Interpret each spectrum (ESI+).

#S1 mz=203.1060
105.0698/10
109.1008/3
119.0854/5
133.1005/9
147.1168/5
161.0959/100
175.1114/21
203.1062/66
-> The ion is C13H15O2+. (p = 1.00). Retention 5.2 min.
Assigned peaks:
m/z 203.1062 precursor
m/z 175.1114 C12H15O+ (CO lost)
m/z 161.0959 C11H13O+ (C2H2O lost)
m/z 147.1168 C11H15+ (C2O2 lost)
m/z 133.1005 C10H13+ (C3H2O2 lost)
m/z 119.0854 C9H11+ (C4H4O2 lost)
m/z 105.0698 C8H9+ (C5H6O2 lost)

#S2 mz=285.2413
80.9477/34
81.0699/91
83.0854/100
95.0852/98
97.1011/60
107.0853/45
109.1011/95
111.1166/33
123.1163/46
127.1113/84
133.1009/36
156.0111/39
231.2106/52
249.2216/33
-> The ion is C17H33O3+. (p = 1.00). Retention 5.5 min.
Assigned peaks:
m/z 249.2216 C17H29O+ (2 H2O lost)
m/z 231.2106 C17H27+ (3 H2O lost)
m/z 133.1009 C10H13+
m/z 127.1113 C8H15O+
m/z 123.1163 C9H15+
m/z 111.1166 C8H15+
m/z 109.1011 C8H13+
m/z 107.0853 C8H11+
m/z 97.1011 C7H13+
m/z 95.0852 C7H11+
m/z 83.0854 C6H11+
m/z 81.0699 C6H9+

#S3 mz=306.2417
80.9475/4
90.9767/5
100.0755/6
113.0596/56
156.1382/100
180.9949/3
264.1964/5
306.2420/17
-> The ion is C19H32NO2+. (p = 0.99). Retention 6.6 min.
Assigned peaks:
m/z 306.2420 precursor
m/z 264.1964 C16H26NO2+ (C3H6 lost)
m/z 156.1382 C9H18NO+
m/z 113.0596 C6H9O2+
m/z 100.0755 C5H10NO+

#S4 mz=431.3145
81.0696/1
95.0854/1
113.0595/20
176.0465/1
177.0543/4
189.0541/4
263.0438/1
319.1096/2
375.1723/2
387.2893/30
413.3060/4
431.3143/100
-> Best ion formula, uncertain: C27H43O4+. (p = 0.70). Retention 6.7 min.
Assigned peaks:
m/z 431.3143 precursor
m/z 413.3060 C27H41O3+ (H2O lost)
m/z 387.2893 C25H39O3+ (C2H4O lost)
m/z 189.0541 C11H9O3+
m/z 177.0543 C10H9O3+
m/z 113.0595 C6H9O2+
m/z 95.0854 C7H11+

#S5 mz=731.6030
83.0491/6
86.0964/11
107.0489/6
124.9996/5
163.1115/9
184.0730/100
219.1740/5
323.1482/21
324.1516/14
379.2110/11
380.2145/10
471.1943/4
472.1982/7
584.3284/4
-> [M+H]+ of SM 36:1;O2, C41H83N2O6P (rule-based lipid annotation). Only the total of carbons and double bonds is known. Retention 6.9 min.
Assigned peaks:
m/z 219.1740 C15H23O+
m/z 184.0730 C5H15NO4P+
m/z 163.1115 C11H15O+
m/z 124.9996 C2H6O4P+
m/z 107.0489 C7H7O+
m/z 86.0964 C5H12N+
m/z 83.0491 C5H7O+

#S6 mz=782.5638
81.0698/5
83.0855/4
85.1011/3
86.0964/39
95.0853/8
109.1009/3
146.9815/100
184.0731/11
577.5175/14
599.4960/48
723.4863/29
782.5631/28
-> [M+Na]+ of PC 34:1, C42H82NO8P. (p = 0.94). Retention 7.2 min.
Assigned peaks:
m/z 782.5631 precursor
m/z 146.9815 C2H5NaO4P+
m/z 95.0853 C7H11+
m/z 86.0964 C5H12N+
m/z 81.0698 C6H9+

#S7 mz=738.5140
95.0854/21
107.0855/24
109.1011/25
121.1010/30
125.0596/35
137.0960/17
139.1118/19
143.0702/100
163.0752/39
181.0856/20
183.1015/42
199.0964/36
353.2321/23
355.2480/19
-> C41H72NO10+; most likely C41H68O10 as [M+NH4]+. No structure assigned. (p = 0.92). Retention 7.5 min.
Assigned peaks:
m/z 355.2480 C20H35O5+
m/z 353.2321 C20H33O5+
m/z 199.0964 C10H15O4+
m/z 183.1015 C10H15O3+
m/z 181.0856 C10H13O3+
m/z 163.0752 C10H11O2+
m/z 143.0702 C7H11O3+
m/z 139.1118 C9H15O+
m/z 137.0960 C9H13O+
m/z 125.0596 C7H9O2+
m/z 121.1010 C9H13+
m/z 109.1011 C8H13+
m/z 107.0855 C8H11+
m/z 95.0854 C7H11+

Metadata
Sample origin: Homo sapiens
MS platform: Q Exactive
This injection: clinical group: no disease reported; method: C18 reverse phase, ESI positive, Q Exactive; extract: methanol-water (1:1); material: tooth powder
Data set: phase2 1000 teeth
Repository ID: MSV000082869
